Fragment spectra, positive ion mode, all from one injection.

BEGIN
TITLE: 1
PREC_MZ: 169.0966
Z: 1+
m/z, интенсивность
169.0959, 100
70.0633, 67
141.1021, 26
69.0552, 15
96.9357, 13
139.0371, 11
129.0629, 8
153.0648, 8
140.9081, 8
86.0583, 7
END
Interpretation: Ion C8H13N2O2+, likely [M+H]+ of C8H12N2O2; structure open. (p = 0.90). Retention time: 0.6 min.
Peaks:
- m/z 70.0633 C4H8N+ (loss of C4H5NO2)
- m/z 86.0583 C4H8NO+ (loss of C4H5NO)
- m/z 141.1021 C7H13N2O+ (loss of CO)
- m/z 153.0648 C7H9N2O2+ (loss of CH4)
- m/z 169.0959 C8H13N2O2+ precursor
Chance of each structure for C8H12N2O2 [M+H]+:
- Cyclo(-Ala-Pro), CC1N=C(O)C2CCCN2C1=O, p=0.34
- O=C1NCCC(=O)N2CCCC12, p=0.12
- CC1C(=O)NC(=O)C2CCCN12, p=0.07
- something else, p=0.47

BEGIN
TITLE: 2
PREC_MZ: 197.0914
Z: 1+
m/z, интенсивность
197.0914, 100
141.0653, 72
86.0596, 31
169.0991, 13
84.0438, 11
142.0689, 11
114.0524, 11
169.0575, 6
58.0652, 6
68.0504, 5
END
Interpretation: Ion formula C9H13N2O3+; adduct and structure open. (p = 0.99). Retention time: 0.8 min.
Peaks:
- m/z 58.0652 C3H8N+ (loss of C6H5NO3)
- m/z 68.0504 C4H6N+ (loss of C5H7NO3)
- m/z 84.0438 C4H6NO+ (loss of C5H7NO2)
- m/z 86.0596 C4H8NO+ (loss of C5H5NO2)
- m/z 141.0653 C6H9N2O2+ (loss of C3H4O)
- m/z 197.0914 C9H13N2O3+ precursor
Chance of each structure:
- CC=C1NC(=O)C2CC(O)CN2C1=O as [M+H]+ (in silico), p=0.11
- O=C1NC(CCO)C(=O)N2CC(O)CC12 as [M+H-H2O]+, p=0.05
- something else, p=0.84

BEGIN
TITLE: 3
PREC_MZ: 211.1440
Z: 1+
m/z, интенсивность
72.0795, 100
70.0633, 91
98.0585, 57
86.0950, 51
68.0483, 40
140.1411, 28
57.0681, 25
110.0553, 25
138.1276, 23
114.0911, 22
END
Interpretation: Ion formula C11H19N2O2+; adduct and structure open. Likely class: Carboxylic acids and derivatives. (p = 0.98). Retention time: 1.3 min.
Peaks:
- m/z 57.0681 C4H9+ (loss of C7H10N2O2)
- m/z 68.0483 C4H6N+ (loss of C7H13NO2)
- m/z 70.0633 C4H8N+ (loss of C7H11NO2)
- m/z 72.0795 C4H10N+ (loss of C7H9NO2)
- m/z 86.0950 C5H12N+ (loss of C6H7NO2)
- m/z 98.0585 C5H8NO+ (loss of C6H11NO)
- m/z 114.0911 C6H12NO+ (loss of C5H7NO)
- m/z 138.1276 C9H16N+ (loss of C2H3NO2)

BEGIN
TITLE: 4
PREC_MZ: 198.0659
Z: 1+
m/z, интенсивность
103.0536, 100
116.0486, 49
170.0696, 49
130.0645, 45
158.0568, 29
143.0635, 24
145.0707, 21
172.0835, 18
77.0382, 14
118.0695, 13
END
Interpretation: Ion formula C11H8N3O+; adduct and structure open. Possibly formed in the source. (p = 0.93). Retention time: 1.3 min.
Peaks:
- m/z 77.0382 C6H5+ (loss of C5H3N3O)
- m/z 103.0536 C8H7+ (loss of C3HN3O)
- m/z 116.0486 C8H6N+ (loss of C3H2N2O)
- m/z 130.0645 C9H8N+ (loss of C2N2O)
- m/z 170.0696 C10H8N3+ (loss of CO)

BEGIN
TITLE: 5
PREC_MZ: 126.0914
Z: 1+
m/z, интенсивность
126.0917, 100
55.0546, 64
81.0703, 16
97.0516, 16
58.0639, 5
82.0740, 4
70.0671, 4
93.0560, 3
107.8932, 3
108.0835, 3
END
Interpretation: Ion formula C7H12NO+; adduct and structure open. (p = 1.00). Retention time: 1.7 min.
Peaks:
- m/z 55.0546 C4H7+ (loss of C3H5NO)
- m/z 58.0639 C3H8N+ (loss of C4H4O)
- m/z 81.0703 C6H9+ (loss of CH3NO)
- m/z 126.0917 C7H12NO+ precursor

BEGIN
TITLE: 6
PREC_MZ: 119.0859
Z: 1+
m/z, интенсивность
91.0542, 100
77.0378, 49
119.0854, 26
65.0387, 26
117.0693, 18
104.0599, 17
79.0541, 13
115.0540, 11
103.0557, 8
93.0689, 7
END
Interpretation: Ion formula C9H11+; adduct and structure open. Likely class: Benzene and substituted derivatives. (p = 1.00). Retention time: 2.1 min.
Peaks:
- m/z 65.0387 C5H5+ (loss of C4H6)
- m/z 77.0378 C6H5+ (loss of C3H6)
- m/z 79.0541 C6H7+ (loss of C3H4)
- m/z 91.0542 C7H7+ (loss of C2H4)
- m/z 93.0689 C7H9+ (loss of C2H2)
- m/z 119.0854 C9H11+ precursor

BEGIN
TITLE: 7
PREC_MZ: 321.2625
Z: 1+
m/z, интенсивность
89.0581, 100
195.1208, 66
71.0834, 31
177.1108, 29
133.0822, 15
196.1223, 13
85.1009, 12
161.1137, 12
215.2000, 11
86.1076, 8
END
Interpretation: Ion C17H37O5+, likely [M+H]+ of C17H36O5; structure open. Likely class: Organooxygen compounds. (p = 0.94). Retention time: 2.3 min.
Peaks:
- m/z 85.1009 C6H13+
- m/z 195.1208 C8H19O5+ (loss of C9H18)
- m/z 215.2000 C13H27O2+ (loss of C4H10O3)
Chance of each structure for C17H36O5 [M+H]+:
- 2-[2-[2-(2-nonoxyethoxy)ethoxy]ethoxy]ethanol, CCCCCCCCCOCCOCCOCCOCCO, p=0.49
- 2-[2-[2-[2-(7-methyloctoxy)ethoxy]ethoxy]ethoxy]ethanol, CC(C)CCCCCCOCCOCCOCCOCCO, p=0.04
- 2-[2-[2-[2-(2-methyloctoxy)ethoxy]ethoxy]ethoxy]ethanol, CCCCCCC(C)COCCOCCOCCOCCO, p=0.04
- 2-[2-[2-[2-(3-methyloctoxy)ethoxy]ethoxy]ethoxy]ethanol, CCCCCC(C)CCOCCOCCOCCOCCO, p=0.04
- 2-[2-[2-[2-(6-methyloctoxy)ethoxy]ethoxy]ethoxy]ethanol, CCC(C)CCCCCOCCOCCOCCOCCO, p=0.03
- something else, p=0.36

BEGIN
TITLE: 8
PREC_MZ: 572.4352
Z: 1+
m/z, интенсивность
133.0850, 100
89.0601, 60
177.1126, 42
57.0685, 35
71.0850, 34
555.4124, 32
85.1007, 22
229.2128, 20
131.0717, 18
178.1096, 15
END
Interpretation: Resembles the [M+NH4]+ spectrum of Polidocanol (CCCCCCCCCCCCOCCOCCOCCOCCOCCOCCOCCOCCOCCO, m/z 600.4681); the precursor differs by -C2H4. So [M+NH4]+ of C28H58O10. The link is tentative. Retention time: 2.3 min.
Peaks:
- m/z 57.0685 C4H9+
- m/z 71.0850 C5H11+
- m/z 85.1007 C6H13+
- m/z 89.0601 C4H9O2+
- m/z 133.0850 C6H13O3+
- m/z 177.1126 C8H17O4+
- m/z 555.4124 C28H59O10+ (loss of NH3)

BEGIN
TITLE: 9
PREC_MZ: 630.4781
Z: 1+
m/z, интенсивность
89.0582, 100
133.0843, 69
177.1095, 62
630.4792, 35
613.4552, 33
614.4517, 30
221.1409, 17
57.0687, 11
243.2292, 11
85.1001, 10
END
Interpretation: Ion C31H68NO11+, likely [M+NH4]+ of C31H64O11; structure open. Likely class: Organooxygen compounds. (p = 0.91). Retention time: 2.4 min.
Peaks:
- m/z 57.0687 C4H9+
- m/z 85.1001 C6H13+
- m/z 89.0582 C4H9O2+
- m/z 133.0843 C6H13O3+
- m/z 243.2292 C15H31O2+
- m/z 613.4552 C31H65O11+ (loss of NH3)
- m/z 630.4792 C31H68NO11+ precursor
Chance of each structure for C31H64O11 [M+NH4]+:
- CCCCCCCCCCCOCCOCCOCCOCCOCCOCCOCCOCCOCCOCCO, p=0.48
- something else, p=0.52

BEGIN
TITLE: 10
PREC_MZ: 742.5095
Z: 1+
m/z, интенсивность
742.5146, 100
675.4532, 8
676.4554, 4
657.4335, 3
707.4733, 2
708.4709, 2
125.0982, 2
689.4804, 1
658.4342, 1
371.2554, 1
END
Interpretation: Ion formula C40H72NO11+; adduct and structure open. (p = 1.00). Retention time: 2.7 min.
Peaks:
- m/z 371.2554 C24H35O3+
- m/z 657.4335 C39H61O8+ (loss of CH11NO3)
- m/z 689.4804 C37H69O11+ (loss of C3H3N)
- m/z 707.4733 C40H67O10+ (loss of H2O + NH3)
- m/z 708.4709 C39H66NO10+ (loss of CH6O)
- m/z 742.5146 C40H72NO11+ precursor

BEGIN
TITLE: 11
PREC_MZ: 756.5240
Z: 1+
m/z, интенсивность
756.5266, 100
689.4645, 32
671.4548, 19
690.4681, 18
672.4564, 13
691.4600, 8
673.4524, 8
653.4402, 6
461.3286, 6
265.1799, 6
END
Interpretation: Ion formula C41H74NO11+; adduct and structure open. (p = 0.98). Retention time: 3.1 min.
Peaks:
- m/z 265.1799 C16H25O3+
- m/z 461.3286 C28H45O5+
- m/z 653.4402 C40H61O7+ (loss of CH13NO4)
- m/z 671.4548 C40H63O8+ (loss of CH11NO3)
- m/z 673.4524 C36H65O11+ (loss of C5H9N)
- m/z 689.4645 C40H65O9+ (loss of CH9NO2)
- m/z 756.5266 C41H74NO11+ precursor

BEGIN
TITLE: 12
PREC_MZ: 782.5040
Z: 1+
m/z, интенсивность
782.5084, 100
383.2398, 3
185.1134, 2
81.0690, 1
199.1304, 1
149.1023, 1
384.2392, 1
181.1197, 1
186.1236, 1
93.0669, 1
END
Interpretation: Ion formula C42H72NO12+; adduct and structure open. Likely class: Macrolides and analogues. (p = 1.00). Retention time: 3.2 min.
Peaks:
- m/z 81.0690 C6H9+
- m/z 199.1304 C11H19O3+
- m/z 383.2398 C21H35O6+
- m/z 384.2392 C20H34NO6+
- m/z 782.5084 C42H72NO12+ precursor

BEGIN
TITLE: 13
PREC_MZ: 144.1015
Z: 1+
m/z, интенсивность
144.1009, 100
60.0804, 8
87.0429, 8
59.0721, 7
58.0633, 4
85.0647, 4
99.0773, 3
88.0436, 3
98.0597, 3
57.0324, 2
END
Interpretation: Ion formula C7H14NO2+; adduct and structure open. (p = 0.97). Retention time: 4.0 min.
Peaks:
- m/z 57.0324 C3H5O+ (loss of C4H9NO)
- m/z 58.0633 C3H8N+ (loss of C4H6O2)
- m/z 60.0804 C3H10N+ (loss of C4H4O2)
- m/z 85.0647 C5H9O+ (loss of C2H5NO)
- m/z 87.0429 C4H7O2+ (loss of C3H7N)
- m/z 98.0597 C5H8NO+ (loss of C2H6O)
- m/z 144.1009 C7H14NO2+ precursor
Chance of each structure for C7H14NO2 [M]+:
- trimethyl-(2-oxooxolan-3-yl)azanium, C[N+](C)(C)C1CCOC1=O, p=0.21
- CC(=O)C(=O)C[N+](C)(C)C (in silico), p=0.12
- 4-(trimethylammonio)but-2-enoate, C[N+](C)(C)CC=CC(=O)O, p=0.10
- something else, p=0.57

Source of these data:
Sample origin: Antarctic bacteria
Mass spectrometer: Agilent QTOF
Title: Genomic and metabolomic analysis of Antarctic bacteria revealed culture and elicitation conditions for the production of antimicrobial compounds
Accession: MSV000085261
